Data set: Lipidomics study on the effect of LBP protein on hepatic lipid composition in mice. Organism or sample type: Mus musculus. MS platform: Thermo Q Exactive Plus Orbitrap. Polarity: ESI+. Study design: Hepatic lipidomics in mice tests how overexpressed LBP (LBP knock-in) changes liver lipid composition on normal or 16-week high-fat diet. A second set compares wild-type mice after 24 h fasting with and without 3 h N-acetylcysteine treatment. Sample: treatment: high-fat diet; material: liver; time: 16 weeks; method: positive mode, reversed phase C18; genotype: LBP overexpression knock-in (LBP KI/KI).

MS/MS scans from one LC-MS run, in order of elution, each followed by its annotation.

Spectrum(spectrum=1, collisionEnergy=25, rtS=1032, precursorCharge="1+", precursorMz=944.8682, mz_values=[81.071, 83.086, 88.113, 93.071, 95.086, 97.102, 109.102, 121.102, 123.117, 135.117, 149.133, 265.251, 578.525, 601.517, 602.527, 603.528, 604.540, 616.537, 617.546, 618.556, 629.559, 630.558, 631.557, 643.567, 644.574, 645.576, 646.584, 647.593], intensity_values=[324, 150, 1000, 77, 316, 196, 249, 101, 163, 109, 76, 113, 101, 165, 355, 329, 167, 176, 217, 93, 87, 186, 225, 108, 698, 735, 529, 562], ion=["C6H9+", "C6H11+", "", "C7H9+", "C7H11+", "C7H13+", "C8H13+", "C9H13+", "C9H15+", "C10H15+", "", "", "", "", "", "C38H69NO4+•", "", "C39H70NO4+", "", "", "", "", "C40H73NO4+•", "", "", "C41H75NO4+•", "C41H76NO4+", ""])
Interpretation: The ion is C60H114NO6+. Likely class: Glycerolipids. Estimated probability 0.92.

Spectrum(spectrum=2, collisionEnergy=25, rtS=1033, precursorCharge="1+", precursorMz=577.5212, mz_values=[79.055, 81.071, 83.087, 85.102, 93.071, 95.086, 97.102, 99.081, 107.086, 109.102, 111.118, 121.102, 123.117, 125.133, 135.118, 137.133, 139.112, 149.133, 151.149, 153.128, 163.149, 165.165, 221.228, 239.238, 247.243, 265.254, 313.275, 577.521], intensity_values=[13, 108, 111, 61, 18, 162, 79, 7, 13, 108, 35, 50, 51, 13, 52, 24, 7, 25, 16, 7, 13, 13, 7, 61, 28, 70, 6, 1000], ion=["C6H7+", "C6H9+", "C6H11+", "C6H13+", "C7H9+", "C7H11+", "C7H13+", "C6H11O+", "C8H11+", "C8H13+", "C8H15+", "C9H13+", "C9H15+", "C9H17+", "C10H15+", "C10H17+", "C9H15O+", "C11H17+", "C11H19+", "C10H17O+", "C12H19+", "C12H21+", "C16H29+", "C16H31O+", "", "", "", "precursor"])
Interpretation: The ion is C37H69O4+. Likely class: Glycerolipids. Estimated probability 1.00.

Spectrum(spectrum=3, collisionEnergy=25, rtS=1034, precursorCharge="1+", precursorMz=876.8045, mz_values=[81.071, 83.086, 95.086, 97.102, 109.102, 121.102, 135.118, 239.238, 265.254, 575.504, 577.521, 579.536, 603.537], intensity_values=[44, 36, 60, 36, 51, 34, 37, 34, 79, 43, 1000, 35, 590], ion=["C6H9+", "", "C7H11+", "", "C8H13+", "", "", "", "", "", "", "", ""])
Interpretation: Lipid: TG 52:2 (C55H102O6, [M+NH4]+).

Spectrum(spectrum=4, collisionEnergy=25, rtS=1035, precursorCharge="1+", precursorMz=907.7762, mz_values=[81.071, 83.086, 95.087, 97.102, 100.861, 100.869, 109.102, 121.102, 135.118, 226.932, 226.961, 265.252, 577.520, 579.539, 597.491, 599.504, 601.523, 603.538, 605.551, 606.557, 607.566, 608.569, 623.503, 625.520, 627.536, 629.553, 651.538, 907.775], intensity_values=[11, 6, 12, 5, 35, 7, 6, 6, 5, 13, 5, 9, 5, 6, 6, 8, 15, 52, 20, 15, 10, 9, 20, 88, 9, 14, 25, 1000], ion=["C6H9+", "C6H11+", "C7H11+", "C7H13+", "", "", "C8H13+", "C9H13+", "C10H15+", "", "", "C16H34NaO+", "C35H70NaO4+", "", "", "C37H68NaO4+", "", "", "C37H74NaO4+", "", "C37H76NaO4+", "", "", "C39H70NaO4+", "C39H72NaO4+", "", "C41H72NaO4+", "precursor"])
Interpretation: Ion formula probably C57H104NaO6+.

Spectrum(spectrum=5, collisionEnergy=25, rtS=1035, precursorCharge="1+", precursorMz=848.7735, mz_values=[81.071, 83.086, 85.102, 95.087, 97.102, 109.102, 121.102, 123.118, 135.118, 237.223, 239.238, 265.253, 549.490, 551.505, 575.506, 577.521, 603.539], intensity_values=[74, 57, 40, 95, 44, 57, 42, 44, 32, 30, 59, 31, 439, 295, 1000, 438, 54], ion=["C6H9+", "C6H11+", "", "C7H11+", "C7H13+", "C8H13+", "C9H13+", "C9H15+", "", "", "", "", "", "", "", "", "C39H71O4+"])
Interpretation: triacylglycerol; TG 50:2; C53H98O6; [M+NH4]+.

Spectrum(spectrum=6, collisionEnergy=25, rtS=1037, precursorCharge="1+", precursorMz=902.8197, mz_values=[81.071, 83.086, 95.086, 97.102, 109.102, 121.102, 123.117, 135.117, 265.254, 575.505, 577.520, 579.537, 601.522, 603.537, 605.553, 629.553], intensity_values=[68, 53, 93, 43, 60, 51, 34, 43, 93, 66, 65, 91, 134, 1000, 141, 119], ion=["C6H9+", "C6H11+", "C7H11+", "C7H13+", "C8H13+", "C9H13+", "", "C10H15+", "", "", "", "", "C39H69O4+", "", "", "C41H73O4+"])
Interpretation: triacylglycerol; TG 54:3; C57H104O6; [M+NH4]+.

Spectrum(spectrum=7, collisionEnergy=25, rtS=1038, precursorCharge="1+", precursorMz=864.8051, mz_values=[81.071, 83.086, 85.102, 95.086, 97.102, 109.102, 123.118, 135.118, 137.133, 239.238, 265.254, 313.277, 551.504, 563.506, 565.521, 577.522, 579.536, 591.537, 593.552, 605.551], intensity_values=[110, 69, 51, 128, 71, 98, 40, 45, 32, 70, 48, 32, 129, 215, 627, 611, 149, 1000, 48, 64], ion=["C6H9+", "C6H11+", "C6H13+", "C7H11+", "C7H13+", "C8H13+", "", "C10H15+", "", "C16H31O+", "", "", "", "C36H67O4+", "", "C37H69O4+", "", "C38H71O4+", "", ""])
Interpretation: triacylglycerol; TG 51:1; C54H102O6; [M+NH4]+. Only the total of carbons and double bonds is known.

Spectrum(spectrum=8, collisionEnergy=25, rtS=1038, precursorCharge="1+", precursorMz=928.8363, mz_values=[81.071, 83.086, 91.055, 93.071, 95.086, 97.102, 105.071, 109.102, 119.086, 121.102, 123.118, 133.102, 135.117, 203.180, 265.253, 269.228, 287.238, 341.306, 577.522, 599.505, 601.522, 603.537, 605.552, 607.568, 627.537, 629.552, 631.569, 655.567], intensity_values=[175, 95, 84, 74, 220, 106, 80, 140, 102, 111, 82, 99, 71, 225, 72, 131, 129, 265, 97, 85, 442, 253, 241, 705, 453, 1000, 455, 137], ion=["C6H9+", "C6H11+", "C7H7+", "C7H9+", "C7H11+", "C7H13+", "C8H9+", "C8H13+", "C9H11+", "C9H13+", "C9H15+", "C10H13+", "C10H15+", "C15H23+", "", "", "", "", "C37H69O4+", "", "", "C39H71O4+", "", "", "C41H71O4+", "", "", ""])
Interpretation: Level 3: TG 56:4 | C59H106O6 | [M+NH4]+.

Spectrum(spectrum=9, collisionEnergy=25, rtS=1038, precursorCharge="1+", precursorMz=958.8817, mz_values=[81.071, 83.086, 95.086, 96.090, 97.102, 102.129, 109.102, 111.117, 121.102, 123.117, 135.117, 149.133, 265.254, 601.523, 602.528, 603.534, 604.542, 605.543, 629.547, 630.557, 631.562, 632.570, 633.577, 657.581, 658.587, 659.592, 660.603, 661.608], intensity_values=[395, 222, 439, 97, 182, 362, 263, 88, 158, 132, 164, 94, 103, 145, 358, 425, 333, 195, 178, 511, 611, 232, 212, 245, 908, 1000, 404, 415], ion=["C6H9+", "C6H11+", "C7H11+", "", "C7H13+", "", "C8H13+", "C8H15+", "C9H13+", "C9H15+", "C10H15+", "C11H17+", "C18H33O+", "C39H69O4+", "", "", "", "C38H71NO4+•", "", "", "", "", "C40H75NO4+•", "", "", "C42H77NO4+•", "", "C42H79NO4+•"])
Interpretation: The ion is C61H116NO6+. Estimated probability 0.99.

Spectrum(spectrum=10, collisionEnergy=25, rtS=1040, precursorCharge="1+", precursorMz=577.5210, mz_values=[79.055, 81.071, 83.086, 85.066, 85.102, 93.071, 95.086, 97.102, 99.081, 107.086, 109.102, 111.118, 121.102, 123.118, 125.133, 135.117, 137.133, 149.133, 151.148, 153.128, 163.149, 165.164, 221.226, 239.238, 247.243, 265.253, 313.275, 577.521], intensity_values=[11, 134, 121, 8, 75, 16, 186, 95, 7, 19, 124, 39, 57, 54, 15, 58, 31, 29, 20, 7, 13, 17, 8, 74, 32, 81, 7, 1000], ion=["C6H7+", "C6H9+", "C6H11+", "C5H9O+", "C6H13+", "C7H9+", "C7H11+", "C7H13+", "", "C8H11+", "C8H13+", "C8H15+", "C9H13+", "C9H15+", "C9H17+", "C10H15+", "C10H17+", "C11H17+", "", "", "C12H19+", "C12H21+", "", "", "", "", "", "precursor"])
Interpretation: The ion is C37H69O4+. Estimated probability 1.00.

Spectrum(spectrum=11, collisionEnergy=25, rtS=1040, precursorCharge="1+", precursorMz=603.5378, mz_values=[79.055, 81.071, 83.086, 85.102, 93.071, 95.086, 97.102, 99.081, 107.086, 109.102, 111.081, 111.118, 121.102, 123.117, 125.133, 135.117, 137.133, 139.112, 149.133, 150.877, 151.149, 153.128, 163.149, 165.164, 247.243, 265.254, 339.291, 603.537], intensity_values=[19, 140, 137, 16, 33, 197, 112, 11, 33, 110, 13, 54, 121, 44, 12, 118, 15, 13, 56, 11, 25, 16, 25, 25, 61, 147, 16, 1000], ion=["C6H7+", "C6H9+", "C6H11+", "C6H13+", "C7H9+", "C7H11+", "C7H13+", "C6H11O+", "C8H11+", "C8H13+", "C7H11O+", "C8H15+", "C9H13+", "C9H15+", "C9H17+", "C10H15+", "C10H17+", "C9H15O+", "C11H17+", "", "C11H19+", "", "C12H19+", "C12H21+", "", "", "", "precursor"])
Interpretation: Likely formula C39H72O5 ([M+H-H2O]+, ion C39H71O4+). Likely class: Glycerolipids. Estimated probability 0.94.

Spectrum(spectrum=12, collisionEnergy=25, rtS=1041, precursorCharge="1+", precursorMz=383.3317, mz_values=[81.071, 95.086, 107.050, 109.102, 123.117, 157.102, 163.149, 247.243, 365.323, 383.332], intensity_values=[35, 8, 6, 8, 6, 9, 6, 7, 11, 1000], ion=["C6H9+", "C7H11+", "C7H7O+", "C8H13+", "C9H15+", "C12H13+", "C12H19+", "", "C27H41+ (H2O lost)", "precursor"])
Interpretation: The ion is C27H43O+. Likely class: Steroids and steroid derivatives. Estimated probability 1.00.

Spectrum(spectrum=13, collisionEnergy=25, rtS=1043, precursorCharge="1+", precursorMz=876.8033, mz_values=[81.071, 83.086, 95.086, 97.102, 109.102, 121.102, 135.117, 239.238, 265.254, 575.505, 577.521, 579.534, 603.537], intensity_values=[72, 54, 88, 42, 55, 38, 36, 34, 96, 44, 1000, 38, 591], ion=["C6H9+", "C6H11+", "C7H11+", "C7H13+", "C8H13+", "", "", "", "", "", "", "", ""])
Interpretation: triacylglycerol; TG 52:2; C55H102O6; [M+NH4]+.

Spectrum(spectrum=14, collisionEnergy=25, rtS=1044, precursorCharge="1+", precursorMz=902.8199, mz_values=[81.071, 83.086, 95.086, 97.102, 109.102, 121.102, 135.117, 264.269, 265.253, 339.291, 575.506, 577.522, 601.522, 603.537, 605.552, 629.553], intensity_values=[59, 45, 73, 40, 49, 41, 40, 57, 78, 30, 50, 49, 104, 1000, 120, 78], ion=["C6H9+", "C6H11+", "C7H11+", "C7H13+", "C8H13+", "C9H13+", "C10H15+", "", "", "", "C37H67O4+", "C37H69O4+", "C39H69O4+", "", "", ""])
Interpretation: triacylglycerol; TG 54:3; C57H104O6; [M+NH4]+.

Spectrum(spectrum=15, collisionEnergy=25, rtS=1047, precursorCharge="1+", precursorMz=579.5372, mz_values=[81.071, 83.087, 85.102, 95.086, 97.102, 99.118, 109.102, 110.926, 111.118, 123.118, 125.134, 137.132, 144.878, 144.889, 151.149, 225.781, 226.897, 239.238, 267.269, 318.220, 579.537], intensity_values=[104, 83, 106, 176, 83, 15, 104, 7, 38, 71, 14, 30, 11, 9, 9, 6, 14, 61, 39, 6, 1000], ion=["C6H9+", "C6H11+", "C6H13+", "C7H11+", "C7H13+", "C7H15+", "C8H13+", "", "C8H15+", "C9H15+", "C9H17+", "", "", "", "C11H19+", "", "", "C16H31O+", "", "", "precursor"])
Interpretation: The ion is C37H71O4+. Likely class: Glycerolipids. Estimated probability 0.99.

Spectrum(spectrum=16, collisionEnergy=25, rtS=1048, precursorCharge="1+", precursorMz=878.8202, mz_values=[81.071, 83.086, 85.102, 95.086, 97.102, 109.102, 111.118, 121.102, 123.118, 135.118, 239.238, 265.254, 267.269, 577.521, 578.524, 579.536, 604.540, 605.553], intensity_values=[77, 69, 48, 113, 71, 79, 34, 34, 45, 33, 55, 84, 38, 943, 121, 875, 55, 1000], ion=["C6H9+", "C6H11+", "C6H13+", "C7H11+", "C7H13+", "C8H13+", "", "", "C9H15+", "", "", "C18H33O+", "", "", "", "", "", ""])
Interpretation: triacylglycerol; TG 52:1; C55H104O6; [M+NH4]+.

Spectrum(spectrum=17, collisionEnergy=25, rtS=1049, precursorCharge="1+", precursorMz=936.8987, mz_values=[85.102, 88.113, 102.129], intensity_values=[68, 801, 1000], ion=["C6H13+", "", ""])
Interpretation: The ion is C59H118NO6+. Likely class: Glycerolipids. Estimated probability 0.99.

Spectrum(spectrum=18, collisionEnergy=25, rtS=1049, precursorCharge="1+", precursorMz=383.3323, mz_values=[81.071, 95.087, 107.050, 109.102, 157.102, 247.243, 365.323, 383.332], intensity_values=[32, 11, 6, 6, 8, 9, 10, 1000], ion=["C6H9+", "C7H11+", "C7H7O+", "C8H13+", "C12H13+", "", "C27H41+ (H2O lost)", "precursor"])
Interpretation: The ion is C27H43O+. Estimated probability 1.00.

Spectrum(spectrum=19, collisionEnergy=25, rtS=1049, precursorCharge="1+", precursorMz=956.8680, mz_values=[80.949, 81.071, 83.087, 85.102, 95.086, 97.102, 109.102, 121.102, 122.082, 123.117, 135.117, 271.243, 289.254, 315.269, 339.290, 341.304, 369.337, 607.569, 627.537, 629.551, 633.584, 655.568, 657.583, 659.599, 661.613, 683.600, 871.778, 898.796], intensity_values=[104, 251, 134, 117, 316, 158, 178, 167, 118, 119, 138, 118, 122, 148, 172, 109, 173, 533, 506, 111, 1000, 466, 387, 129, 136, 202, 420, 194], ion=["", "C6H9+", "C6H11+", "C6H13+", "C7H11+", "C7H13+", "C8H13+", "C9H13+", "C4H12NO3+", "C9H15+", "C10H15+", "C20H31+", "C20H33O+", "", "", "", "", "C39H75O4+", "", "", "C41H77O4+", "", "", "", "", "", "", "C57H104NO6+ (C4H10 lost)"])
Interpretation: Lipid: TG 58:4 (C61H110O6, [M+NH4]+).

Spectrum(spectrum=20, collisionEnergy=25, rtS=1050, precursorCharge="1+", precursorMz=848.7741, mz_values=[81.071, 83.086, 85.102, 95.086, 97.102, 109.102, 121.102, 123.117, 135.117, 239.238, 265.253, 549.489, 551.505, 575.505, 577.521, 603.541], intensity_values=[80, 60, 32, 93, 44, 71, 42, 46, 41, 45, 37, 437, 289, 1000, 385, 44], ion=["C6H9+", "C6H11+", "", "C7H11+", "C7H13+", "C8H13+", "C9H13+", "C9H15+", "C10H15+", "C16H31O+", "", "", "", "", "", "C39H71O4+"])
Interpretation: [M+NH4]+ of TG 50:2, C53H98O6 (rule-based lipid annotation).

Spectrum(spectrum=21, collisionEnergy=25, rtS=1050, precursorCharge="1+", precursorMz=876.8046, mz_values=[81.071, 83.086, 95.086, 97.102, 109.102, 121.102, 135.118, 265.254, 575.506, 577.521, 579.534, 603.537], intensity_values=[49, 46, 62, 36, 44, 30, 31, 74, 40, 1000, 39, 599], ion=["C6H9+", "C6H11+", "C7H11+", "", "C8H13+", "", "", "", "", "", "", ""])
Interpretation: [M+NH4]+ of TG 52:2, C55H102O6 (rule-based lipid annotation).

Spectrum(spectrum=22, collisionEnergy=25, rtS=1050, precursorCharge="1+", precursorMz=904.8357, mz_values=[81.071, 83.087, 85.102, 95.086, 97.102, 109.102, 111.118, 121.102, 123.118, 135.117, 247.243, 265.254, 575.505, 577.522, 603.537, 604.541, 605.552, 607.569, 631.569], intensity_values=[90, 78, 36, 119, 82, 77, 41, 55, 46, 46, 30, 91, 89, 339, 475, 83, 1000, 97, 388], ion=["C6H9+", "C6H11+", "", "C7H11+", "C7H13+", "C8H13+", "C8H15+", "C9H13+", "C9H15+", "C10H15+", "", "C18H33O+", "", "C37H69O4+", "C39H71O4+", "", "", "", "C41H75O4+"])
Interpretation: Level 3: TG 54:2 | C57H106O6 | [M+NH4]+.
